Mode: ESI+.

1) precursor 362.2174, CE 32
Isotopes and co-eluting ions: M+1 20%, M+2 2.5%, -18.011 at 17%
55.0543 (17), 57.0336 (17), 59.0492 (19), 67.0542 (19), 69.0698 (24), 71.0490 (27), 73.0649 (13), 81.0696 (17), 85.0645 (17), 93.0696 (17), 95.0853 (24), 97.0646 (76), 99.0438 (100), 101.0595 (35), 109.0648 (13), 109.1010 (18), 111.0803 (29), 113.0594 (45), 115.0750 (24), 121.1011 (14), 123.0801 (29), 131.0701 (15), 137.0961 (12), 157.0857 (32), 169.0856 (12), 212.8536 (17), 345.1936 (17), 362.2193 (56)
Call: Best ion formula, uncertain: C17H32NO7+. Estimated probability 0.53. RT 6.8 min.
Peak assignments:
  m/z 55.0543 C4H7+
  m/z 57.0336 C3H5O+
  m/z 59.0492 C3H7O+
  m/z 67.0542 C5H7+
  m/z 69.0698 C5H9+
  m/z 71.0490 C4H7O+
  m/z 73.0649 C4H9O+
  m/z 81.0696 C6H9+
  m/z 85.0645 C5H9O+
  m/z 93.0696 C7H9+
  m/z 95.0853 C7H11+
  m/z 97.0646 C6H9O+
  m/z 99.0438 C5H7O2+
  m/z 101.0595 C5H9O2+
  m/z 109.0648 C7H9O+
  m/z 109.1010 C8H13+
  m/z 111.0803 C7H11O+
  m/z 113.0594 C6H9O2+
  m/z 115.0750 C6H11O2+
  m/z 131.0701 C6H11O3+
  m/z 137.0961 C9H13O+
  m/z 157.0857 C8H13O3+
  m/z 169.0856 C9H13O3+
  m/z 362.2193 C17H32NO7+ (precursor)

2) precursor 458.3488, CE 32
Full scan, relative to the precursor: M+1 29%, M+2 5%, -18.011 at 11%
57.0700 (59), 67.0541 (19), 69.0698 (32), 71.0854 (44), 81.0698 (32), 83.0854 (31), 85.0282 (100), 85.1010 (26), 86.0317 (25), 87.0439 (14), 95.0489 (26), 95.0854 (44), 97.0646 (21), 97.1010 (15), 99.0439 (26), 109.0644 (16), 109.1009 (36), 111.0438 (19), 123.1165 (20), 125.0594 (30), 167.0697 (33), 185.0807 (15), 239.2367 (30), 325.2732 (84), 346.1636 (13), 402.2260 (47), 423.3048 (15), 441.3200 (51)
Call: Level 3: CAR 18:1;O2 | C25H47NO6 | [M+H]+. RT 6.8 min.
Peak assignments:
  m/z 57.0700 C4H9+
  m/z 67.0541 C5H7+
  m/z 69.0698 C5H9+
  m/z 71.0854 C5H11+
  m/z 81.0698 C6H9+
  m/z 83.0854 C6H11+
  m/z 85.0282 C4H5O2+
  m/z 85.1010 C6H13+
  m/z 87.0439 C4H7O2+
  m/z 95.0489 C6H7O+
  m/z 95.0854 C7H11+
  m/z 97.0646 C6H9O+
  m/z 97.1010 C7H13+
  m/z 99.0439 C5H7O2+
  m/z 109.0644 C7H9O+
  m/z 109.1009 C8H13+
  m/z 111.0438 C6H7O2+
  m/z 125.0594 C7H9O2+
  m/z 167.0697 C9H11O3+
  m/z 185.0807 C9H13O4+
  m/z 239.2367 C16H31O+
  m/z 325.2732 C20H37O3+
  m/z 441.3200 C25H45O6+ (loss of NH3)

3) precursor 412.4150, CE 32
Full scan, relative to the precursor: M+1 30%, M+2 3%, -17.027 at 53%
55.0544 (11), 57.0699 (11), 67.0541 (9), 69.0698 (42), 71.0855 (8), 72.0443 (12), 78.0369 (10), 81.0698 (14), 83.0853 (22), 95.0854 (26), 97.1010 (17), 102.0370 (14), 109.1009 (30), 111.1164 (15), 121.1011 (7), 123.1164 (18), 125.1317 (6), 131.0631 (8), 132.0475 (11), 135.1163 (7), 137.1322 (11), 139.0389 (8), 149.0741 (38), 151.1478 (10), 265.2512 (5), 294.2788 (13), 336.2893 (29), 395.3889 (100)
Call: Likely formula C26H50O2 ([M+NH4]+, ion C26H54NO2+). Estimated probability 0.92. RT 6.8 min.
Peak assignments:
  m/z 55.0544 C4H7+
  m/z 57.0699 C4H9+
  m/z 67.0541 C5H7+
  m/z 69.0698 C5H9+
  m/z 71.0855 C5H11+
  m/z 81.0698 C6H9+
  m/z 83.0853 C6H11+
  m/z 95.0854 C7H11+
  m/z 97.1010 C7H13+
  m/z 109.1009 C8H13+
  m/z 111.1164 C8H15+
  m/z 125.1317 C9H17+
  m/z 135.1163 C10H15+
  m/z 137.1322 C10H17+
  m/z 151.1478 C11H19+
  m/z 395.3889 C26H51O2+ (loss of NH3)

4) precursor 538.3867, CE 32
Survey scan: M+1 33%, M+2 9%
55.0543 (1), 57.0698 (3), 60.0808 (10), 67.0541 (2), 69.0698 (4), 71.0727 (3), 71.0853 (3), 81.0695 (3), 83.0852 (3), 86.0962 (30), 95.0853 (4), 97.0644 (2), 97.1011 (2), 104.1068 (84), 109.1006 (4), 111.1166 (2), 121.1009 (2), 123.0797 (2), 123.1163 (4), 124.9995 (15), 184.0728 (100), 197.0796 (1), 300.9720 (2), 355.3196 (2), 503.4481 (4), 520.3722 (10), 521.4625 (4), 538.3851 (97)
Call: [M+H]+ of LPC 19:0, C27H56NO7P (rule-based lipid annotation). RT 6.8 min.
Peak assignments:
  m/z 60.0808 C3H10N+
  m/z 69.0698 C5H9+
  m/z 86.0962 C5H12N+
  m/z 95.0853 C7H11+
  m/z 104.1068 C5H14NO+
  m/z 109.1006 C8H13+
  m/z 124.9995 C2H6O4P+
  m/z 184.0728 C5H15NO4P+
  m/z 520.3722 C27H55NO6P+ (loss of H2O)
  m/z 538.3851 C27H57NO7P+ (precursor)

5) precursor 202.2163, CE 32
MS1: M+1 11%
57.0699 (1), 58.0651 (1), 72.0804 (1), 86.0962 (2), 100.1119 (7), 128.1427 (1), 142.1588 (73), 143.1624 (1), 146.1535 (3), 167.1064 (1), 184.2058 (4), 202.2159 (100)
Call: Likely formula C12H27NO ([M+H]+, ion C12H28NO+). Estimated probability 0.97. RT 6.8 min.
Structure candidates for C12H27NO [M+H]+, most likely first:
  4-(dibutylamino)butan-2-ol, CCCCN(CCCC)CCC(C)O (in silico) 16%
  not listed 84%
Peak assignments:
  m/z 100.1119 C6H14N+
  m/z 142.1588 C9H20N+ (loss of C3H8O)
  m/z 184.2058 C12H26N+ (loss of H2O)
  m/z 202.2159 C12H28NO+ (precursor)

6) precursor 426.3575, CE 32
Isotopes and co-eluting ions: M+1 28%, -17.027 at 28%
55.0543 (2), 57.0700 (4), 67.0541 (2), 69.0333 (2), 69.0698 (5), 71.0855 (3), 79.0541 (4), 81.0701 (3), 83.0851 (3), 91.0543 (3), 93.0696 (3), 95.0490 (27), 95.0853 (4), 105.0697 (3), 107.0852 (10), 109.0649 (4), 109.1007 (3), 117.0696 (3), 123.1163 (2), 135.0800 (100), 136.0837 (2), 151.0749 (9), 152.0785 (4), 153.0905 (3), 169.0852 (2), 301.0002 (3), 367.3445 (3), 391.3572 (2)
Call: Likely formula C25H44O4 ([M+NH4]+, ion C25H48NO4+). Estimated probability 0.92. RT 6.8 min.
Peak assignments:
  m/z 57.0700 C4H9+
  m/z 69.0698 C5H9+
  m/z 79.0541 C6H7+
  m/z 95.0490 C6H7O+
  m/z 107.0852 C8H11+
  m/z 109.0649 C7H9O+
  m/z 135.0800 C9H11O+
  m/z 151.0749 C9H11O2+

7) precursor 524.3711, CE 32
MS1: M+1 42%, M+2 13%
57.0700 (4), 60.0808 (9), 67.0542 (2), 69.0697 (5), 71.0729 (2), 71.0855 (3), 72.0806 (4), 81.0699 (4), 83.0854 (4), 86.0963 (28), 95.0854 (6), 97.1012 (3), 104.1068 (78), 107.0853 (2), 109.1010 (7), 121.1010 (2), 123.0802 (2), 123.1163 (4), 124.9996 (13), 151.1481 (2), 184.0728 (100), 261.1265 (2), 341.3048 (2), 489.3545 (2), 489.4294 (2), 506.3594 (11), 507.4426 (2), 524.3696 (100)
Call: [M+H]+ of LPC 18:0, C26H54NO7P (rule-based lipid annotation). Branching and the place of the chain on the backbone are not determined. RT 6.8 min.
Peak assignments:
  m/z 60.0808 C3H10N+
  m/z 69.0697 C5H9+
  m/z 83.0854 C6H11+
  m/z 86.0963 C5H12N+
  m/z 95.0854 C7H11+
  m/z 104.1068 C5H14NO+
  m/z 109.1010 C8H13+
  m/z 124.9996 C2H6O4P+
  m/z 184.0728 C5H15NO4P+
  m/z 506.3594 C26H53NO6P+ (loss of H2O)
  m/z 524.3696 C26H55NO7P+ (precursor)

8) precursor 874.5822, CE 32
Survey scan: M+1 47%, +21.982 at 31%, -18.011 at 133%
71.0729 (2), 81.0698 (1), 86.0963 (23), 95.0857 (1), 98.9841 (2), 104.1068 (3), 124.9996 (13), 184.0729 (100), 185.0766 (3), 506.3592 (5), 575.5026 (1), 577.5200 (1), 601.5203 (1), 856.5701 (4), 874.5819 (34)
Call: No annotation. RT 6.9 min.

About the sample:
Source: Mus musculus
Mass spectrometer: Thermo Q Exactive HF hybrid Orbitrap
Medium: standard chow diet
Material: liver
Data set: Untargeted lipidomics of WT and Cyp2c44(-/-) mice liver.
